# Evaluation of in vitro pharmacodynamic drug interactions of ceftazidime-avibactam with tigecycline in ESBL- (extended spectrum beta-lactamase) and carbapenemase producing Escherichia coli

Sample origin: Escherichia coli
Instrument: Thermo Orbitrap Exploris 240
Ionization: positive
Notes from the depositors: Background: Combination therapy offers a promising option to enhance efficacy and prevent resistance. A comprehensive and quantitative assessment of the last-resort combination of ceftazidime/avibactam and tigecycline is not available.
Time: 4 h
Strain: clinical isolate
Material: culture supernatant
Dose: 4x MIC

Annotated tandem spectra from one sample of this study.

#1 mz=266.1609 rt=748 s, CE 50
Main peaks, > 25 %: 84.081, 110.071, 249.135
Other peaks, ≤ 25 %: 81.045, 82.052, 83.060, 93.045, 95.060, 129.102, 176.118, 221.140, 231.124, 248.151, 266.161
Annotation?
The ion is C12H20N5O2+. Confidence 0.95.
Assigned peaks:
83.060 C4H7N2+
84.081 C5H10N+
93.045 C5H5N2+
110.071 C5H8N3+
129.102 C6H13N2O+
176.118 C10H14N3+ (C2H6N2O2 lost)
249.135 C12H17N4O2+ (NH3 lost)
266.161 C12H20N5O2+ (precursor)

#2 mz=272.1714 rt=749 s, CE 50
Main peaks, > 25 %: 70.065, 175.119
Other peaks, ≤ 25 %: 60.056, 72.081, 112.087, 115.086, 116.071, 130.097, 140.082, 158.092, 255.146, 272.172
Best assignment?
Ion C11H22N5O3+, likely [M+H]+ of C11H21N5O3; structure open. Confidence 0.98.
Assigned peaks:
70.065 C4H8N+
112.087 C5H10N3+
116.071 C5H10NO2+
130.097 C5H12N3O+
140.082 C6H10N3O+
158.092 C6H12N3O2+
175.119 C6H15N4O2+ (C5H7NO lost)
255.146 C11H19N4O3+ (NH3 lost)
272.172 C11H22N5O3+ (precursor)
Chance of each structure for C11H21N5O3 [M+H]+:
40% NC(N)=NCCCC(N)C(=O)N1CCCC1C(=O)O
7% Prolylarginine, N=C(N)NCCCC(NC(=O)C1CCCN1)C(=O)O
53% something else

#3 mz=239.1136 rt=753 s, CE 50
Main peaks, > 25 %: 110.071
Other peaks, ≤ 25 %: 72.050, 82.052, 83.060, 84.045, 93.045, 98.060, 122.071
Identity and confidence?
The ion is C10H15N4O3+. Likely class: Carboxylic acids and derivatives. Confidence 0.99.
Assigned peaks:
83.060 C4H7N2+
84.045 C4H6NO+
93.045 C5H5N2+
98.060 C5H8NO+
110.071 C5H8N3+
Chance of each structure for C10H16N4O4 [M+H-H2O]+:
17% Histidylthreonine, CC(O)C(NC(=O)C(N)Cc1c[nH]cn1)C(=O)O
4% Thr-His, CC(O)C(N)C(=O)NC(Cc1cnc[nH]1)C(=O)O
79% something else
